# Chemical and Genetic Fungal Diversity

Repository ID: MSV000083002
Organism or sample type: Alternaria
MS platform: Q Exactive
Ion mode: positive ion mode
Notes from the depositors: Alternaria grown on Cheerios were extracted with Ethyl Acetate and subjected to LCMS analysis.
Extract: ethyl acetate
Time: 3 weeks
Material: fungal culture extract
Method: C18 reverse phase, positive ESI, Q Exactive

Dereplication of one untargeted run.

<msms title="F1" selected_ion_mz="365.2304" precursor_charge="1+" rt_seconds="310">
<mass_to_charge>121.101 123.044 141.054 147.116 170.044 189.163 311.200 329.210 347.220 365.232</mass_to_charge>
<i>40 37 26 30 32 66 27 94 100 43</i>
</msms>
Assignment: The ion is C21H33O5+.
Peak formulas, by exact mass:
123.044: C7H7O2+
141.054: C7H9O3+
147.116: C11H15+
189.163: C14H21+
311.200: C21H27O2+
329.210: C21H29O3+
347.220: C21H31O4+
365.232: C21H33O5+ (precursor)

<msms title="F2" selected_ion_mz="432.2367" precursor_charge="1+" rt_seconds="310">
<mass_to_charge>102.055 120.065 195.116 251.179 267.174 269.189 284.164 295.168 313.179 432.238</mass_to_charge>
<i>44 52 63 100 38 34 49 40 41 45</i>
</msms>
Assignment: The ion is C24H34NO6+.
Peak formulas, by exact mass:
102.055: C4H8NO2+
120.065: C4H10NO3+
195.116: C15H15+
251.179: C19H23+
267.174: C19H23O+
269.189: C19H25O+
284.164: C18H22NO2+
295.168: C20H23O2+
313.179: C20H25O3+
432.238: C24H34NO6+ (precursor)

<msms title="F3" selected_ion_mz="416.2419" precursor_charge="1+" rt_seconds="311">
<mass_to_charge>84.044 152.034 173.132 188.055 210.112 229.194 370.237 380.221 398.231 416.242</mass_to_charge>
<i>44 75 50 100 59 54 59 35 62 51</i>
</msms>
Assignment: C24H34NO5+; most likely C24H33NO5 as [M+H]+. No structure assigned.
Peak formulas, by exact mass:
84.044: C4H6NO+
152.034: C7H6NO3+
173.132: C13H17+
188.055: C7H10NO5+
210.112: C11H16NO3+
229.194: C17H25+
370.237: C23H32NO3+
380.221: C24H30NO3+
398.231: C24H32NO4+
416.242: C24H34NO5+ (precursor)

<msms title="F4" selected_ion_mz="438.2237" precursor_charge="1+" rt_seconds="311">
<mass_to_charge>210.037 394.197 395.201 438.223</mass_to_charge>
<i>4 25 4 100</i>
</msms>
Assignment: C24H33NNaO5+; most likely C24H33NO5 as [M+Na]+. No structure assigned.
Peak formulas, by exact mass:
210.037: C7H9NNaO5+
394.197: C22H29NNaO4+
438.223: C24H33NNaO5+ (precursor)

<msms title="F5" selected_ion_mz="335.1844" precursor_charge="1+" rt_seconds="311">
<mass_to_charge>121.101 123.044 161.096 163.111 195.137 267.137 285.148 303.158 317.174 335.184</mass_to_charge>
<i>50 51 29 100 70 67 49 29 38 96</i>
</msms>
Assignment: The ion is C19H27O5+.
Peak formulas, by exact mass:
123.044: C7H7O2+
161.096: C11H13O+
163.111: C11H15O+
195.137: C12H19O2+
267.137: C18H19O2+
285.148: C18H21O3+
303.158: C18H23O4+
317.174: C19H25O4+
335.184: C19H27O5+ (precursor)

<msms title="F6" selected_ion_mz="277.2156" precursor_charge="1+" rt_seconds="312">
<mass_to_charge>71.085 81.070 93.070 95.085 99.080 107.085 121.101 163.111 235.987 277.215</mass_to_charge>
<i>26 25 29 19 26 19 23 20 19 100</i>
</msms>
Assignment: The ion is C18H29O2+.
Peak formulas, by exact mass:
71.085: C5H11+
81.070: C6H9+
93.070: C7H9+
95.085: C7H11+
99.080: C6H11O+
107.085: C8H11+
163.111: C11H15O+
277.215: C18H29O2+ (precursor)

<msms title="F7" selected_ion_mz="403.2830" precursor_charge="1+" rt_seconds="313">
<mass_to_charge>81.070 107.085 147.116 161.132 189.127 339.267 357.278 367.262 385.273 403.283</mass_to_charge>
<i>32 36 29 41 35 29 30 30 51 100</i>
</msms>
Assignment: The ion is C25H39O4+.
Peak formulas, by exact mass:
81.070: C6H9+
107.085: C8H11+
147.116: C11H15+
161.132: C12H17+
189.127: C13H17O+
339.267: C24H35O+
357.278: C24H37O2+
367.262: C25H35O2+
385.273: C25H37O3+
403.283: C25H39O4+ (precursor)

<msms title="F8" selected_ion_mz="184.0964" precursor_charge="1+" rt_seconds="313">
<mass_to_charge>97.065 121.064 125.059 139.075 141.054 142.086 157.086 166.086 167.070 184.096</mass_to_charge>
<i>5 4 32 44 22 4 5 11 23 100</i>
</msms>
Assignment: C9H14NO3+; most likely C9H13NO3 as [M+H]+. No structure assigned.
Peak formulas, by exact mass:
97.065: C6H9O+
121.064: C8H9O+
125.059: C7H9O2+
139.075: C8H11O2+
141.054: C7H9O3+
142.086: C7H12NO2+
157.086: C8H13O3+
166.086: C9H12NO2+
167.070: C9H11O3+
184.096: C9H14NO3+ (precursor)
Ranked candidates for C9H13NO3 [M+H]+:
3-Aipta, CC(=O)C1=C(O)C(C(C)C)NC1=O, p=15%
something else, p=85%

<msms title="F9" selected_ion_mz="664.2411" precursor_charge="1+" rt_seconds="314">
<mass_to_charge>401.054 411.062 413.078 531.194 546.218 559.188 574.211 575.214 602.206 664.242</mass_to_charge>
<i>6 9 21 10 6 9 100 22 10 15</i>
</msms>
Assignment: No confident match or formula.

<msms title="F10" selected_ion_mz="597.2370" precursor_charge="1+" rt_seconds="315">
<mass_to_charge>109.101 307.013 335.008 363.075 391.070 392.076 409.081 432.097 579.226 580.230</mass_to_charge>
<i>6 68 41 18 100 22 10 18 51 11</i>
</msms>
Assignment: Ion C28H31F2N8O5+; neutral C28H30F2N8O5, RDBE 17; structure open.
Peak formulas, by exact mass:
109.101: C8H13+
363.075: C13H9F2N8O3+
579.226: C28H29F2N8O4+

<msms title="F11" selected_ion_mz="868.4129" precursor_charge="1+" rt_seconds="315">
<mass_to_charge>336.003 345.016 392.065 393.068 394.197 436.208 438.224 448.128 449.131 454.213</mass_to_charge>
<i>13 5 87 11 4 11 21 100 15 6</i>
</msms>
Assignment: No annotation.

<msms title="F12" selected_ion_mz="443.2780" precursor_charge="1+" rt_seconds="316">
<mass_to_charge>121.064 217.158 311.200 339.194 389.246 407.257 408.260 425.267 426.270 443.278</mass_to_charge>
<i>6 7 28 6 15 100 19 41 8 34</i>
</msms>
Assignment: C27H39O5+; most likely C27H38O5 as [M+H]+. No structure assigned.
Peak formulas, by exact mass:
121.064: C8H9O+
217.158: C15H21O+
311.200: C21H27O2+
339.194: C22H27O3+
389.246: C27H33O2+
407.257: C27H35O3+
425.267: C27H37O4+
443.278: C27H39O5+ (precursor)
Ranked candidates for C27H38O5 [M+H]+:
CC1CCC2(OC1)OC1CC3C4CC=C5CC(=O)CCC5(C)C4CC(=O)C3(C)C1(O)C2C, p=14%
something else, p=86%

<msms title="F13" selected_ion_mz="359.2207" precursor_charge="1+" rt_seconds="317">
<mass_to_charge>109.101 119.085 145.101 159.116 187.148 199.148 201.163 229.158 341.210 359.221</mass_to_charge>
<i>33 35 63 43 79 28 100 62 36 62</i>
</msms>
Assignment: The ion is C22H31O4+.
Peak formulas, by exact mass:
109.101: C8H13+
119.085: C9H11+
145.101: C11H13+
159.116: C12H15+
187.148: C14H19+
199.148: C15H19+
201.163: C15H21+
229.158: C16H21O+
341.210: C22H29O3+
359.221: C22H31O4+ (precursor)

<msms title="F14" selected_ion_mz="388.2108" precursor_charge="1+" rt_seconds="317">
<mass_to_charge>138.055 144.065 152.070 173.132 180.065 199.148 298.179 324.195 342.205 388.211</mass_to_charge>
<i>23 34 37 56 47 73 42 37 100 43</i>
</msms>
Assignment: The ion is C22H30NO5+.
Peak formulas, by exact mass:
138.055: C7H8NO2+
144.065: C6H10NO3+
152.070: C8H10NO2+
173.132: C13H17+
180.065: C9H10NO3+
199.148: C15H19+
298.179: C19H24NO2+
324.195: C21H26NO2+
342.205: C21H28NO3+
388.211: C22H30NO5+ (precursor)

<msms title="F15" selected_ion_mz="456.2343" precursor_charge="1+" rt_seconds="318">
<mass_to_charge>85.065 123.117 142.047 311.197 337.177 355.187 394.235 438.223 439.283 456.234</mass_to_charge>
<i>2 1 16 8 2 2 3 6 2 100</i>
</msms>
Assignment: C24H35NNaO6+; most likely C24H35NO6 as [M+Na]+. No structure assigned.
Peak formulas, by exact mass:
85.065: C5H9O+
123.117: C9H15+
142.047: C4H9NNaO3+
311.197: C19H28NaO2+
337.177: C20H26NaO3+
355.187: C20H28NaO4+
394.235: C23H33NNaO3+
438.223: C24H33NNaO5+
456.234: C24H35NNaO6+ (precursor)

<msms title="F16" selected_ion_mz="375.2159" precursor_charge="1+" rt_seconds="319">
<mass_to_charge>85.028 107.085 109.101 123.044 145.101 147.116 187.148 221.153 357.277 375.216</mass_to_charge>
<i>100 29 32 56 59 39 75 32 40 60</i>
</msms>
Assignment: The ion is C22H31O5+.
Peak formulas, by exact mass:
85.028: C4H5O2+
107.085: C8H11+
109.101: C8H13+
123.044: C7H7O2+
145.101: C11H13+
147.116: C11H15+
187.148: C14H19+
221.153: C14H21O2+
375.216: C22H31O5+ (precursor)

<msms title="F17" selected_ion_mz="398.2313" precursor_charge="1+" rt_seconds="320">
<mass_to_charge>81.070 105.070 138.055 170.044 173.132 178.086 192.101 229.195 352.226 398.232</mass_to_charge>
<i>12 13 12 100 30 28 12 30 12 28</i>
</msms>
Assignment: The ion is C24H32NO4+.
Peak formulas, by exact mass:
81.070: C6H9+
105.070: C8H9+
138.055: C7H8NO2+
170.044: C7H8NO4+
173.132: C13H17+
178.086: C10H12NO2+
192.101: C11H14NO2+
229.195: C17H25+
352.226: C23H30NO2+
398.232: C24H32NO4+ (precursor)

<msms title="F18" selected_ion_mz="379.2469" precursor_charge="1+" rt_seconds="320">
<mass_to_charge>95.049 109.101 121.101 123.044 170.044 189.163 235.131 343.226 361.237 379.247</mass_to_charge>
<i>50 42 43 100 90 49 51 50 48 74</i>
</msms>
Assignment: C22H35O5+; most likely C22H34O5 as [M+H]+. No structure assigned.
Peak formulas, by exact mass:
95.049: C6H7O+
109.101: C8H13+
123.044: C7H7O2+
189.163: C14H21+
235.131: C14H19O3+
343.226: C22H31O3+
361.237: C22H33O4+
379.247: C22H35O5+ (precursor)

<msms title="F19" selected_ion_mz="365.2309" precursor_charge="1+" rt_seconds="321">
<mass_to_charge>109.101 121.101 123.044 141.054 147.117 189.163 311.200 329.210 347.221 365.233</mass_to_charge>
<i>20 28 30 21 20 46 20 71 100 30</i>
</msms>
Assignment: The ion is C21H33O5+.
Peak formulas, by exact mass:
109.101: C8H13+
123.044: C7H7O2+
141.054: C7H9O3+
147.117: C11H15+
189.163: C14H21+
311.200: C21H27O2+
329.210: C21H29O3+
347.221: C21H31O4+
365.233: C21H33O5+ (precursor)

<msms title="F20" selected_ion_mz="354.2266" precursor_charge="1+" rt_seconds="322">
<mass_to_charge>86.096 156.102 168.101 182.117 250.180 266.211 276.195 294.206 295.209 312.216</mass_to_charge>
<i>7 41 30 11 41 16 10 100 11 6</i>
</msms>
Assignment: C19H32NO5+; most likely C19H31NO5 as [M+H]+. No structure assigned.
Peak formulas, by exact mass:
86.096: C5H12N+
156.102: C8H14NO2+
168.101: C9H14NO2+
182.117: C10H16NO2+
250.180: C15H24NO2+
266.211: C16H28NO2+
276.195: C17H26NO2+
294.206: C17H28NO3+
312.216: C17H30NO4+

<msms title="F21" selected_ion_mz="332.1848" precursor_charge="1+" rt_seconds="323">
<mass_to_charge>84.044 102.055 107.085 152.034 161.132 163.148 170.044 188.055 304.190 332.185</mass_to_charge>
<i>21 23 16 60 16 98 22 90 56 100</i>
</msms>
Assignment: The ion is C19H26NO4+.
Peak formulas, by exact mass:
84.044: C4H6NO+
102.055: C4H8NO2+
107.085: C8H11+
152.034: C7H6NO3+
161.132: C12H17+
163.148: C12H19+
170.044: C7H8NO4+
304.190: C18H26NO3+
332.185: C19H26NO4+ (precursor)

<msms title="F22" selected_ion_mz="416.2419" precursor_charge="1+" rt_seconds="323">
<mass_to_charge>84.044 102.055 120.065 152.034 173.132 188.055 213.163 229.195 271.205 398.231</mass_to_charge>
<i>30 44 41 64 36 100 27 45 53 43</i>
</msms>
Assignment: The ion is C24H34NO5+.
Peak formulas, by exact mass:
84.044: C4H6NO+
102.055: C4H8NO2+
120.065: C4H10NO3+
152.034: C7H6NO3+
173.132: C13H17+
188.055: C7H10NO5+
213.163: C16H21+
229.195: C17H25+
271.205: C19H27O+
398.231: C24H32NO4+

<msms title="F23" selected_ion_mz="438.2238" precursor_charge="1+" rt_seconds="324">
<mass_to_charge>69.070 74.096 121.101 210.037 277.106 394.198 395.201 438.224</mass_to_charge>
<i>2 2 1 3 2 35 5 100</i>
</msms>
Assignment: C24H33NNaO5+; most likely C24H33NO5 as [M+Na]+. No structure assigned.
Peak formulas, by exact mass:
69.070: C5H9+
74.096: C4H12N+
210.037: C7H9NNaO5+
277.106: C15H17O5+
394.198: C22H29NNaO4+
438.224: C24H33NNaO5+ (precursor)

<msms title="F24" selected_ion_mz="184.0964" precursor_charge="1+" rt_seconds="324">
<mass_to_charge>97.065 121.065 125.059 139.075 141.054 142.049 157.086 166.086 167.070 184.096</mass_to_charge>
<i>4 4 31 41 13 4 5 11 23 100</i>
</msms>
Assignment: C9H14NO3+; most likely C9H13NO3 as [M+H]+. No structure assigned.
Peak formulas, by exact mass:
97.065: C6H9O+
121.065: C8H9O+
125.059: C7H9O2+
139.075: C8H11O2+
141.054: C7H9O3+
142.049: C6H8NO3+
157.086: C8H13O3+
166.086: C9H12NO2+
167.070: C9H11O3+
184.096: C9H14NO3+ (precursor)
Ranked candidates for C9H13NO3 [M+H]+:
3-Aipta, CC(=O)C1=C(O)C(C(C)C)NC1=O, p=15%
something else, p=85%

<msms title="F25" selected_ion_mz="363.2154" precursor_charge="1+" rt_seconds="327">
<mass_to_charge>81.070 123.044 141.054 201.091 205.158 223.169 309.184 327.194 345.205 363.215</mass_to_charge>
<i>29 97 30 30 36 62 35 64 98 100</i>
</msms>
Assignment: C21H31O5+; most likely C21H30O5 as [M+H]+. No structure assigned. Likely class: Prenol lipids.
Peak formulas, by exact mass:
81.070: C6H9+
123.044: C7H7O2+
141.054: C7H9O3+
201.091: C13H13O2+
205.158: C14H21O+
223.169: C14H23O2+
309.184: C21H25O2+
327.194: C21H27O3+
345.205: C21H29O4+
363.215: C21H31O5+ (precursor)
Ranked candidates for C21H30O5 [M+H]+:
Tricycloalternarene K, CC(CCCC(C)C1=CCC2(C)OC3=C(CC12)C(=O)CCC3O)C(=O)O, p=8%
CC(CCCC(C)C1=CCC2(C)OC3=C(CC12)C(=O)C(O)CC3)C(=O)O, p=4%
CC(C=O)=CCCC(C)C1=CCC(C)(O)C1CC1=C(O)CCC(O)C1=O, p=3%
something else, p=85%

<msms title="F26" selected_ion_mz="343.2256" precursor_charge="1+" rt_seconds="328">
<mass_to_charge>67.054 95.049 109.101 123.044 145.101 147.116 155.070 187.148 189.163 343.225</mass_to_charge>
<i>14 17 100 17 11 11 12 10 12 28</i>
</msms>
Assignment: The ion is C22H31O3+.
Peak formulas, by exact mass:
67.054: C5H7+
95.049: C6H7O+
109.101: C8H13+
123.044: C7H7O2+
145.101: C11H13+
147.116: C11H15+
155.070: C8H11O3+
187.148: C14H19+
189.163: C14H21+
343.225: C22H31O3+ (precursor)

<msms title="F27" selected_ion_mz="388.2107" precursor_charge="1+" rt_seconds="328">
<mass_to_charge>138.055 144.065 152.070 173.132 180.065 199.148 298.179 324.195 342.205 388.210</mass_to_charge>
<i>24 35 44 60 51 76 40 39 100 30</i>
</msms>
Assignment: The ion is C22H30NO5+.
Peak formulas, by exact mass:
138.055: C7H8NO2+
144.065: C6H10NO3+
152.070: C8H10NO2+
173.132: C13H17+
180.065: C9H10NO3+
199.148: C15H19+
298.179: C19H24NO2+
324.195: C21H26NO2+
342.205: C21H28NO3+
388.210: C22H30NO5+ (precursor)

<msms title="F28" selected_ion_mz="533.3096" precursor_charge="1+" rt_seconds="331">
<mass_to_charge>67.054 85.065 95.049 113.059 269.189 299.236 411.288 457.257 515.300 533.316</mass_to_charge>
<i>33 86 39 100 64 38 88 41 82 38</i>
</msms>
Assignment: C30H45O8+; most likely C30H44O8 as [M+H]+. No structure assigned.
Peak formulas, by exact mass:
67.054: C5H7+
85.065: C5H9O+
95.049: C6H7O+
113.059: C6H9O2+
269.189: C19H25O+
299.236: C21H31O+
411.288: C27H39O3+
457.257: C27H37O6+
515.300: C30H43O7+
533.316: C30H45O8+ (precursor)

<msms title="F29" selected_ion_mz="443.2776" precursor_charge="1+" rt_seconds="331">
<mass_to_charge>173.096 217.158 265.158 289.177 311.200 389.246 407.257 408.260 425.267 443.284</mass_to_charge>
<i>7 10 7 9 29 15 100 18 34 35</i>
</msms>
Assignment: The ion is C27H39O5+.
Peak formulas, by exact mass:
173.096: C12H13O+
217.158: C15H21O+
265.158: C19H21O+
311.200: C21H27O2+
389.246: C27H33O2+
407.257: C27H35O3+
425.267: C27H37O4+

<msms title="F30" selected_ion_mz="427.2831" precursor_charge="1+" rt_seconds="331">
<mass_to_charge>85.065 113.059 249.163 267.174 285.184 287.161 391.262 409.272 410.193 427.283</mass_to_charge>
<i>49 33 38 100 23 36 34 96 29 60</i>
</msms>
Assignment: The ion is C27H39O4+. Likely class: Steroids and steroid derivatives.
Peak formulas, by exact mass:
85.065: C5H9O+
113.059: C6H9O2+
249.163: C19H21+
267.174: C19H23O+
285.184: C19H25O2+
391.262: C27H35O2+
409.272: C27H37O3+
427.283: C27H39O4+ (precursor)

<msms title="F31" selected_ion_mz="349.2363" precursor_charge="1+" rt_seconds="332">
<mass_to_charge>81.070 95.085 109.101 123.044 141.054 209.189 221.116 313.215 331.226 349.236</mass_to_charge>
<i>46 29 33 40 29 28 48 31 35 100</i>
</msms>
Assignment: C21H33O4+; most likely C21H32O4 as [M+H]+. No structure assigned. Likely class: Prenol lipids.
Peak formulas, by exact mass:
81.070: C6H9+
95.085: C7H11+
109.101: C8H13+
123.044: C7H7O2+
141.054: C7H9O3+
209.189: C14H25O+
221.116: C13H17O3+
313.215: C21H29O2+
331.226: C21H31O3+
349.236: C21H33O4+ (precursor)

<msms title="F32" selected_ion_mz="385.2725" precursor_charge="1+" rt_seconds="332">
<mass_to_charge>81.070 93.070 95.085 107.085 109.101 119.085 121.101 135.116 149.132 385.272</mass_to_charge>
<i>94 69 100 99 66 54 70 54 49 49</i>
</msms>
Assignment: The ion is C25H37O3+. Likely class: Prenol lipids.
Peak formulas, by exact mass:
81.070: C6H9+
93.070: C7H9+
95.085: C7H11+
107.085: C8H11+
109.101: C8H13+
119.085: C9H11+
135.116: C10H15+
149.132: C11H17+
385.272: C25H37O3+ (precursor)

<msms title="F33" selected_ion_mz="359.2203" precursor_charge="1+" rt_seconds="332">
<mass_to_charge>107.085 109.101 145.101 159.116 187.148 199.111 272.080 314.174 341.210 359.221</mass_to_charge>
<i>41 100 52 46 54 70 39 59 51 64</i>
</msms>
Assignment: The ion is C22H31O4+.
Peak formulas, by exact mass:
107.085: C8H11+
109.101: C8H13+
145.101: C11H13+
159.116: C12H15+
187.148: C14H19+
199.111: C14H15O+
341.210: C22H29O3+
359.221: C22H31O4+ (precursor)

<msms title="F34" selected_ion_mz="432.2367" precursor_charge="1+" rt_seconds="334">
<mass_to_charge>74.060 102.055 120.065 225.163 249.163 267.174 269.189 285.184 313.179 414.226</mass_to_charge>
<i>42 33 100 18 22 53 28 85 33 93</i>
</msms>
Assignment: C24H34NO6+; most likely C24H33NO6 as [M+H]+. No structure assigned.
Peak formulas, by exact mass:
74.060: C3H8NO+
102.055: C4H8NO2+
120.065: C4H10NO3+
225.163: C17H21+
249.163: C19H21+
267.174: C19H23O+
269.189: C19H25O+
285.184: C19H25O2+
313.179: C20H25O3+
414.226: C24H32NO5+

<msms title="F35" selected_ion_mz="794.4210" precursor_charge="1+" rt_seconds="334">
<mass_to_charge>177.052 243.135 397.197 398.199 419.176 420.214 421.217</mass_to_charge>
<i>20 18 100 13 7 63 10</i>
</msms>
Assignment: No annotation.

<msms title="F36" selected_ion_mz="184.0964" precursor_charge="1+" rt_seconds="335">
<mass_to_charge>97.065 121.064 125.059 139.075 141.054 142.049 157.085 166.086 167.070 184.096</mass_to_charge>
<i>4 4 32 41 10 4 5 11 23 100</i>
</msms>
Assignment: C9H14NO3+; most likely C9H13NO3 as [M+H]+. No structure assigned.
Peak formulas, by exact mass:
97.065: C6H9O+
121.064: C8H9O+
125.059: C7H9O2+
139.075: C8H11O2+
141.054: C7H9O3+
142.049: C6H8NO3+
157.085: C8H13O3+
166.086: C9H12NO2+
167.070: C9H11O3+
184.096: C9H14NO3+ (precursor)
Ranked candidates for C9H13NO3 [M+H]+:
3-Aipta, CC(=O)C1=C(O)C(C(C)C)NC1=O, p=15%
something else, p=85%

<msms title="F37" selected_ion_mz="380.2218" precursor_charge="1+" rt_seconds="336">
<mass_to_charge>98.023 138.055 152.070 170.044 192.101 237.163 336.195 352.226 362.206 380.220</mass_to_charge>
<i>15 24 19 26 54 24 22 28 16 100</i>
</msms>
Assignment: The ion is C24H30NO3+.
Peak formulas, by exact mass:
98.023: C4H4NO2+
138.055: C7H8NO2+
152.070: C8H10NO2+
192.101: C11H14NO2+
237.163: C18H21+
336.195: C22H26NO2+
352.226: C23H30NO2+
380.220: C24H30NO3+ (precursor)

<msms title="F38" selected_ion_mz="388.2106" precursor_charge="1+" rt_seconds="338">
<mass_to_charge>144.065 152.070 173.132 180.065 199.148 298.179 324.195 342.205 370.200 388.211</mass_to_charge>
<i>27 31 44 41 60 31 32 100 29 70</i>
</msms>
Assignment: The ion is C22H30NO5+.
Peak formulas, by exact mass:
144.065: C6H10NO3+
152.070: C8H10NO2+
173.132: C13H17+
180.065: C9H10NO3+
199.148: C15H19+
298.179: C19H24NO2+
324.195: C21H26NO2+
342.205: C21H28NO3+
370.200: C22H28NO4+
388.211: C22H30NO5+ (precursor)
